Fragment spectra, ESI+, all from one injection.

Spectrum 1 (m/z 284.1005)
strong (>30%): 152.058
medium (5-30%): 128.044 [C4H6N3O2+] 135.030 153.040 [C5H5N4O2+] 153.056
weak (<5%): 151.959
What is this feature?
C10H14N5O5+; most likely C10H13N5O5 as [M+H]+. No structure assigned. Estimated probability 0.98. tR 0.4 min.
Possible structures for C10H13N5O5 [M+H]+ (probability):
42% Guanosine, Nc1nc2c(ncn2C2OC(CO)C(O)C2O)c(=O)[nH]1
58% none of these

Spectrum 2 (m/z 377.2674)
strong (>30%): 171.117 [C13H15+] 341.244 [C23H33O2+ loss of 2 H2O]
medium (5-30%): 107.087 119.085 [C9H11+] 121.103 133.102 [C10H13+] 145.103 147.116 [C11H15+] 149.134 157.100 [C12H13+] 159.118 [C12H15+] 161.133 [C12H17+] 173.133 [C13H17+] 185.132 [C14H17+] 187.147 [C14H19+] 191.109 193.123 [C12H17O2+] 197.133 [C15H17+] 199.148 [C15H19+] 201.159 209.152 213.130 213.163 [C16H21+] 227.148 227.180 [C17H23+] 231.141 233.154 [C15H21O2+] 247.171 [C16H23O2+] 254.201 259.169 [C17H23O2+] 281.221 305.227 [C23H29+ loss of H8O4] 323.237 [C23H31O+ loss of 3 H2O] 342.232 342.257 359.253
Best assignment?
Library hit: CC(CC(=O)O)C1CCC2C3C(O)CC4CC(O)CCC4(C)C3CC(O)C12C; C23H38O5; [M+H-H2O]+. tR 4.6 min.

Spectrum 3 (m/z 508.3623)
strong (>30%): 100.076 [C5H10NO+] 200.129 [C10H18NO3+] 337.250 454.328
medium (5-30%): 118.084 147.120 157.102 [C12H13+] 159.117 [C12H15+] 161.129 173.135 185.135 187.116 197.126 199.148 [C15H19+] 201.139 209.134 [C16H17+] 211.154 213.164 [C16H21+] 225.165 [C17H21+] 227.148 227.183 228.133 229.160 [C16H21O+] 240.163 241.194 [C18H25+] 253.196 [C19H25+] 281.226 295.242 319.243 320.245 [C16H34NO5+] 333.227 [C17H33O6+] 338.258 346.246 455.328 456.337 472.337 [C29H46NO4+ loss of 2 H2O]
What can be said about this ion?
[M+H]+ of C29H49NO6: Val-CA, CC(C)C(NC(=O)CCC(C)C1CCC2C3C(O)CC4CC(O)CCC4(C)C3CC(O)C12C)C(=O)O, or an isomer much like it. Estimated probability 0.92. tR 4.7 min.

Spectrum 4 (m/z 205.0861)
strong (>30%): 149.024 [C8H5O3+ loss of C4H8]
medium (5-30%): 121.030 [C7H5O2+ loss of C5H8O] 150.029
weak (<5%): 122.037
Which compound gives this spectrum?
Composition C12H13O3+; not identified further. Estimated probability 0.99. tR 6.3 min.

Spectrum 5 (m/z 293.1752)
strong (>30%): 149.025 [C8H5O3+] 163.040 [C9H7O3+]
medium (5-30%): 135.048 164.044
What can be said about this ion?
C17H25O4+; most likely C17H24O4 as [M+H]+. No structure assigned. Likely class: Benzene and substituted derivatives. Estimated probability 1.00. tR 6.6 min.

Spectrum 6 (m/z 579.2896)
strong (>30%): 301.140 [C16H22NaO4+]
medium (5-30%): 302.150 577.143
weak (<5%): 245.082
What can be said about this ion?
Composition C32H44NaO8+; not identified further. Estimated probability 0.91. tR 8.4 min.

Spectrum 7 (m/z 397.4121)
strong (>30%): 186.223 [C12H28N+] 397.413 [precursor]
medium (5-30%): 187.225 214.255 [C14H32N+] 229.235
weak (<5%): 158.192 184.076 264.268
What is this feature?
C25H53N2O+; most likely C25H52N2O as [M+H]+. No structure assigned. Estimated probability 0.95. tR 8.7 min.
Possible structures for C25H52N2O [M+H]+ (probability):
45% 1,3-didodecylurea, CCCCCCCCCCCCNC(=O)NCCCCCCCCCCCC
55% none of these

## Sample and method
Source given for the study: animalia
Mass spectrometer: maXis
Preparation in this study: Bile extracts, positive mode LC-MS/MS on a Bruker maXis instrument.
Material: bile
Method: positive mode LC-MS/MS, maXis
Data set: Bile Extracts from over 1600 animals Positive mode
Keywords: Bile Acids, Animals, Bile Salts
